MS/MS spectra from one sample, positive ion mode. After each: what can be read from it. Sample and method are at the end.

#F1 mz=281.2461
>70%: 137.1326 [C10H17+], 177.1639 [C13H21+], 195.1744 [C13H23O+ loss of C5H10O]
30-70%: 57.0340 [C3H5O+], 95.0856 [C7H11+], 97.1013 [C7H13+], 109.1014 [C8H13+], 155.1433 [C10H19O+]
10-30%: 113.0962 [C7H13O+], 121.1013 [C9H13+], 281.2469 [C18H33O2+ precursor], 123.1169 [C9H15+], 55.0547 [C4H7+], 161.1328
Annotation?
The ion is C18H33O2+. Estimated probability 1.00. Retention 16.9 min.

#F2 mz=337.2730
>70%: 137.1326 [C10H17+]
30-70%: 57.0340 [C3H5O+], 133.1012 [C10H13+], 177.1639 [C13H21+], 151.1118 [C10H15O+], 113.0961 [C7H13O+], 155.1431 [C10H19O+], 95.0856 [C7H11+], 135.1169 [C10H15+]
10-30%: 161.1326 [C12H17+], 281.2471 [C18H33O2+ loss of C3H4O], 109.1012 [C8H13+], 121.1012 [C9H13+], 195.1744 [C13H23O+]
Best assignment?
The ion is C21H37O3+. Estimated probability 0.98. Retention 16.9 min.

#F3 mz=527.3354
>70%: 317.1387 [C18H21O5+], 275.1278 [C16H19O4+]
30-70%: 335.1487 [C18H23O6+]
10-30%: 233.0813 [C13H13O4+], 89.0599, 459.2716 [C27H39O6+ loss of C5H8]
<10%: 69.0701 [C5H9+], 318.1435, 412.2601, 522.4442, 227.2005 [C14H27O2+], 224.1490, 133.0855
What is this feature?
Likely formula C32H46O6 ([M+H]+, ion C32H47O6+). Estimated probability 0.93. Retention 17.0 min.
Possible structures for C32H46O6 [M+H]+ (probability): C=C(C)C(CC=C(C)C)CC1(CC=C(C)C)C(=O)C2=C(OC(C)C(C)C2=O)C(C(CCC)CC(=O)O)=C1O 0.48 | C=C(C)C1C(CC2(CC=C(C)C)C(=O)C(C(CCC)CC(=O)O)=C3OC(C)(C)CC(=O)C3=C2O)CC1(C)C 0.16 | C=C(C)CCC(CC1(CC=C(C)C)C(=O)C(C(CCC)CC(=O)O)=C(O)C2=C1OC(C)C(C)C2=O)C(=C)C 0.12 | C=C(C)C1CC(CC2(CC=C(C)C)C(=O)C3=C(OC(C)C(C)C3=O)C(C(CCC)CC(=O)O)=C2O)C1(C)C 0.05 | something else 0.19

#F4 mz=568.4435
>70%: 89.0598 [C4H9O2+], 73.0287 [C3H5O2+]
30-70%: 133.0856 [C6H13O3+], 71.0859 [C5H11+]
10-30%: 57.0704 [C4H9+], 85.1013 [C6H13+]
<10%: 177.1127 [C8H17O4+]
What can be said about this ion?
Likely formula C29H58O9 ([M+NH4]+, ion C29H62NO9+). Likely class: Carboxylic acids and derivatives. Estimated probability 0.98. Retention 17.1 min.

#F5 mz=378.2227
>70%: 105.0700 [C8H9+]
10-30%: 274.1590 [C20H20N+], 73.0286
<10%: 378.2225 [C28H28N+ precursor], 196.1125 [C14H14N+], 57.0704 [C4H9+], 184.8887, 151.0970, 71.0857, 89.0597, 90.9769, 73.0251, 184.0185, 156.1386
What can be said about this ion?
Likely formula C28H27N ([M+H]+, ion C28H28N+). Estimated probability 0.93. Retention 17.1 min.
Possible structures for C28H27N [M+H]+ (probability): 4-(1-phenylethyl)-N-[4-(1-phenylethyl)phenyl]aniline, CC(c1ccccc1)c1ccc(Nc2ccc(C(C)c3ccccc3)cc2)cc1 0.15 | 2-(1-phenylethyl)-N-[2-(1-phenylethyl)phenyl]aniline, CC(c1ccccc1)c1ccccc1Nc1ccccc1C(C)c1ccccc1 0.05 | something else 0.80

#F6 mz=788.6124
>70%: 89.0598 [C4H9O2+]
30-70%: 133.0860 [C6H13O3+]
10-30%: 71.0859 [C5H11+], 57.0704 [C4H9+], 85.1013 [C6H13+], 177.1123 [C8H17O4+], 87.0444 [C4H7O2+]
<10%: 117.0910 [C6H13O2+], 73.0652 [C4H9O+], 97.1013 [C7H13+], 184.0732, 447.3501, 111.1171, 69.0705
Identity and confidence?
Likely formula C40H82O13 ([M+NH4]+, ion C40H86NO13+). Likely class: Organooxygen compounds. Estimated probability 0.99. Retention 17.2 min.
Possible structures for C40H82O13 [M+NH4]+ (probability): CCCCCCCCCCCCCCCCOCCOCCOCCOCCOCCOCCOCCOCCOCCOCCOCCOCCO 0.30 | something else 0.70

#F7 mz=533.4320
>70%: 57.0704 [C4H9+], 74.0967 [C4H12N+], 414.3371 [C27H44NO2+], 442.3318
30-70%: 343.2628 [C23H35O2+], 460.3419 [C28H46NO4+ loss of C4H11N], 318.2064 [C19H28NO3+], 515.4183 [C32H55N2O3+ loss of H2O], 359.2575 [C23H35O3+], 288.2321 [C19H30NO+], 389.3194 [C29H41+], 386.3434 [C26H44NO+]
10-30%: 361.2745 [C23H37O3+], 334.2375 [C20H32NO3+]
Annotation?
Likely formula C32H56N2O4 ([M+H]+, ion C32H57N2O4+). Estimated probability 0.83. Retention 17.2 min.

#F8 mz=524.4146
>70%: 89.0597, 73.0287 [C3H5O2+]
30-70%: 133.0862, 71.0858 [C5H11+], 57.0704 [C4H9+]
10-30%: 85.1015 [C6H13+], 184.8890, 283.1757 [C12H27O7+], 177.1124, 267.1019
<10%: 479.3952 [C26H55O7+ loss of CH3NO], 117.0913 [C6H13O2+], 252.8754, 249.0040
Annotation?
Likely formula C27H54O8 ([M+NH4]+, ion C27H58NO8+). Likely class: Carboxylic acids and derivatives. Estimated probability 0.95. Retention 17.2 min.
Possible structures for C27H54O8 [M+NH4]+ (probability): CCCCCCCCCCCCCCOCCOCCOCCOCCOCCOCCOC=O (in silico) 0.14 | something else 0.86

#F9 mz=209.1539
>70%: 81.0701 [C6H9+], 95.0855 [C7H11+], 150.0663
30-70%: 173.1326 [C13H17+ loss of 2 H2O], 84.9598, 209.1540 [C13H21O2+ precursor], 67.0546 [C5H7+], 107.0855 [C8H11+], 117.9594, 93.0700 [C7H9+]
10-30%: 131.0856 [C10H11+ loss of C3H10O2], 59.0371, 191.1435 [C13H19O+ loss of H2O], 143.9970
Best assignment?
The ion is C13H21O2+. Estimated probability 1.00. Retention 17.3 min.

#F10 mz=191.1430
>70%: 191.1429 [C13H19O+ precursor], 173.1325 [C13H17+ loss of H2O]
30-70%: 131.0858 [C10H11+ loss of C3H8O], 93.0700 [C7H9+ loss of C6H10O], 107.0858 [C8H11+ loss of C5H8O]
10-30%: 128.0197, 167.9774, 147.1169 [C11H15+ loss of C2H4O], 79.0545 [C6H7+], 133.0649 [C9H9O+ loss of C4H10], 107.0606, 95.0854 [C7H11+ loss of C6H8O], 149.0966 [C10H13O+ loss of C3H6], 108.9046
Which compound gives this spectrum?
The ion is C13H19O+. Estimated probability 1.00. Retention 17.3 min.

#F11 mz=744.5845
>70%: 89.0598 [C4H9O2+]
30-70%: 133.0858 [C6H13O3+]
10-30%: 57.0704 [C4H9+], 71.0858 [C5H11+], 85.1013 [C6H13+], 177.1122 [C8H17O4+]
<10%: 87.0442 [C4H7O2+], 73.0652 [C4H9O+], 117.0910 [C6H13O2+], 97.1014, 447.3465, 83.0855, 69.0704, 315.1707
Identity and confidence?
Likely formula C38H78O12 ([M+NH4]+, ion C38H82NO12+). Likely class: Organooxygen compounds. Estimated probability 0.97. Retention 17.3 min.
Possible structures for C38H78O12 [M+NH4]+ (probability): CCCCCCCCCCCCCCCCOCCOCCOCCOCCOCCOCCOCCOCCOCCOCCOCCO 0.44 | something else 0.56

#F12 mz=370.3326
>70%: 86.0965 [C5H12N+]
30-70%: 146.1176 [C7H16NO2+]
10-30%: 124.0870
<10%: 352.3199 [C22H42NO2+ loss of H2O], 352.1183, 91.0574, 285.0088, 67.0546, 352.0646, 149.8836, 86.9428, 69.0705
Identity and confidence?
The ion is C22H44NO3+. Estimated probability 0.99. Retention 17.4 min.

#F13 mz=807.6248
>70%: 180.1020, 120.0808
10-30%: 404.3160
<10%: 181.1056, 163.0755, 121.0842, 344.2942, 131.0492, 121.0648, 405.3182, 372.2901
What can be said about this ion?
Unknown. Retention 17.4 min.

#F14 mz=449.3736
>70%: 180.1020 [C10H14NO2+], 120.0809 [C8H10N+]
10-30%: 404.3148 [C25H42NO3+ loss of C2H7N]
<10%: 181.1062, 163.0756, 121.0845, 344.2952, 405.3222, 69.0703, 372.2925, 131.0496, 447.3655, 119.0468, 262.0713
Identity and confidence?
Likely formula C27H45NO3 ([M+NH4]+, ion C27H49N2O3+). Likely class: Carboxylic acids and derivatives. Estimated probability 0.82. Retention 17.4 min.
Possible structures for C27H45NO3 [M+NH4]+ (probability): N-Stearoyl phenylalanine, CCCCCCCCCCCCCCCCCC(=O)NC(Cc1ccccc1)C(=O)O 0.22 | CCCCCCCCCCCCCCCCC(=O)NC(Cc1ccccc1)C(=O)OC (in silico) 0.04 | something else 0.74

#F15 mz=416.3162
>70%: 120.0809 [C8H10N+], 180.1019 [C10H14NO2+]
10-30%: 119.0856 [C9H11+]
<10%: 163.0756 [C10H11O2+], 121.0843, 231.0296, 181.1056, 316.1312, 131.0499, 121.0648, 82.9452, 107.0859, 90.9775, 228.7629
Annotation?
The ion is C26H42NO3+. Likely class: Carboxylic acids and derivatives. Estimated probability 1.00. Retention 17.4 min.

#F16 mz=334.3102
>70%: 334.3102 [C22H40NO+ precursor]
10-30%: 81.0700 [C6H9+], 95.0856 [C7H11+], 67.0546 [C5H7+], 57.0704 [C4H9+]
<10%: 109.1014 [C8H13+], 69.0703 [C5H9+], 55.0547 [C4H7+], 83.0857 [C6H11+], 81.0337 [C5H5O+], 97.1014 [C7H13+], 121.1015 [C9H13+], 93.0700 [C7H9+], 107.0854 [C8H11+]
Annotation?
The ion is C22H40NO+. Likely class: Fatty Acyls. Estimated probability 1.00. Retention 17.5 min.

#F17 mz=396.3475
>70%: 128.1071 [C7H14NO+]
30-70%: 268.2269 [C16H30NO2+], 140.1070 [C8H14NO+]
10-30%: 74.0967 [C4H12N+], 84.0445 [C4H6NO+], 57.0704 [C4H9+]
<10%: 149.1326 [C11H17+], 95.0856 [C7H11+], 81.0701 [C6H9+], 72.0446 [C3H6NO+], 67.0545 [C5H7+], 93.0701 [C7H9+], 396.3472 [C24H46NO3+ precursor], 107.0857
What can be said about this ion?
The ion is C24H46NO3+. Estimated probability 0.99. Retention 17.5 min.

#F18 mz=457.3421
>70%: 202.0862 [C12H12NO2+]
30-70%: 159.0918 [C10H11N2+], 219.1130 [C12H15N2O2+]
10-30%: 160.0759 [C10H10NO+]
<10%: 397.3227, 187.0862 [C11H11N2O+], 203.0900, 170.0600 [C11H8NO+], 132.0811 [C9H10N+], 130.0651 [C9H8N+], 95.0856 [C7H11+], 191.1793, 188.0706 [C11H10NO2+], 184.8891
What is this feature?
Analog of C16:0 N-Acyl Tryptophan (CCCCCCCCCCCCCCCC(=O)NC(Cc1c[nH]c2ccccc12)C(=O)O); mass difference +14.0157, +CH2. Formula C28H44N2O3, [M+H]+. Treat the relationship as a lead only. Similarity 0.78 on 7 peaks. Retention 17.5 min.

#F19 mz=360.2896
>70%: 112.0757 [C6H10NO+]
30-70%: 360.2899 [C23H38NO2+ precursor], 86.0966 [C5H12N+]
10-30%: 69.0701 [C5H9+], 84.0809 [C5H10N+], 133.1013 [C10H13+], 246.1853 [C16H24NO+], 91.0542 [C7H7+]
<10%: 67.0547 [C5H7+], 81.0701 [C6H9+], 133.0650 [C9H9O+], 113.0959 [C7H13O+], 93.0698 [C7H9+], 107.0852 [C8H11+]
Which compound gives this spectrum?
The ion is C23H38NO2+. Estimated probability 0.98. Retention 17.6 min.

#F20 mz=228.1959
>70%: 95.0855 [C7H11+]
30-70%: 175.1482 [C13H19+ loss of 2 H2O + NH3], 109.1012 [C8H13+], 81.0700 [C6H9+], 83.0856 [C6H11+], 163.9403, 67.0545 [C5H7+]
10-30%: 97.1012 [C7H13+], 193.1589 [C13H21O+ loss of H2O + NH3], 69.0702 [C5H9+], 133.1012 [C10H13+ loss of C3H13NO2], 181.9508, 119.0856 [C9H11+], 55.0547 [C4H7+]
What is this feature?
The ion is C13H26NO2+. Estimated probability 1.00. Retention 17.6 min.

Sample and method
Mass spectrometer: Q-Exactive plus
Run details: run type: standard; dose: concentration level 1; method: MS1 resolution 17K, TOP8; material: NIH standard mixture
Data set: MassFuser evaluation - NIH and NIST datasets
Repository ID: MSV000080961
